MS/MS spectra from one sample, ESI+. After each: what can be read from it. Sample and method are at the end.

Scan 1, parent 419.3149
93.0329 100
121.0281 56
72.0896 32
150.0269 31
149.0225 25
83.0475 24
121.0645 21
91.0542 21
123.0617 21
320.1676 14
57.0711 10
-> Likely formula C26H42O4 ([M+H]+, ion C26H43O4+). Eluted at 13.9 min.
Candidates for C26H42O4 [M+H]+, with the chance of each: Octyl decyl phthalate, CCCCCCCCCCOC(=O)c1ccccc1C(=O)OCCCCCCCC, p=12%; 2-octadecoxycarbonylbenzoic acid, CCCCCCCCCCCCCCCCCCOC(=O)c1ccccc1C(=O)O, p=8%; Diisononyl phthalate, CC(C)CCCCCCOC(=O)c1ccccc1C(=O)OCCCCCCC(C)C, p=7%; 1-O-heptyl 2-O-undecyl benzene-1,2-dicarboxylate, CCCCCCCCCCCOC(=O)c1ccccc1C(=O)OCCCCCCC, p=4%; other, p=69%
Assigned peaks: 91.0542 C7H7+; 93.0329 C6H5O+; 121.0281 C7H5O2+; 121.0645 C8H9O+; 149.0225 C8H5O3+

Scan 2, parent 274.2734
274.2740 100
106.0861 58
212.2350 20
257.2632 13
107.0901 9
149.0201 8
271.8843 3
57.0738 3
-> The ion is C16H36NO2+. Eluted at 13.9 min.
Candidates, with the chance of each: Palmitic acid, CCCCCCCCCCCCCCCC(=O)O as [M+NH4]+, p=30%; Dodecyl isobutyrate, CCCCCCCCCCCCOC(=O)C(C)C as [M+NH4]+, p=5%; Lauryldiethanolamine, CCCCCCCCCCCCN(CCO)CCO as [M+H]+, p=3%; other, p=62%
Assigned peaks: 106.0861 C4H12NO2+ (loss of C12H24); 274.2740 precursor

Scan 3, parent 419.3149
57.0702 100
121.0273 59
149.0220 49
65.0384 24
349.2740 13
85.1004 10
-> Level 2: Diisononyl phthalate | C26H42O4 | [M+H]+ | CC(C)CCCCCCOC(=O)c1ccccc1C(=O)OCCCCCCC(C)C A positional isomer or stereoisomer could give the same spectrum. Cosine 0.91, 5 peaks. Eluted at 13.8 min.
Assigned peaks: 57.0702 C4H9+; 65.0384 C5H5+; 85.1004 C6H13+

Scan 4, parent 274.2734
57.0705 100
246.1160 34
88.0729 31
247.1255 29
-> The ion is C16H36NO2+. Eluted at 13.9 min.
Assigned peaks: 57.0705 C4H9+

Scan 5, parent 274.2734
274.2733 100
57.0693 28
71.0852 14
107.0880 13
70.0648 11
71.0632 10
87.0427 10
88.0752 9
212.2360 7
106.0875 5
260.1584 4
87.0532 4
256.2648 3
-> Likely formula C16H35NO2 ([M+H]+, ion C16H36NO2+). Eluted at 14.0 min.
Candidates, with the chance of each: Lauryldiethanolamine, CCCCCCCCCCCCN(CCO)CCO as [M+H]+, p=44%; Palmitic acid, CCCCCCCCCCCCCCCC(=O)O as [M+NH4]+, p=7%; Methyl pentadecanoate, CCCCCCCCCCCCCCC(=O)OC as [M+NH4]+, p=4%; other, p=45%
Assigned peaks: 57.0693 C4H9+; 70.0648 C4H8N+; 71.0852 C5H11+; 88.0752 C4H10NO+ (loss of C12H26O); 212.2360 C14H30N+ (loss of C2H6O2); 256.2648 C16H34NO+ (loss of H2O); 274.2733 precursor

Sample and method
Acquired on: 6545 Q-TOF LC/MS
Run type: blank
Method: Agilent 6545 Q-TOF LC/MS
Data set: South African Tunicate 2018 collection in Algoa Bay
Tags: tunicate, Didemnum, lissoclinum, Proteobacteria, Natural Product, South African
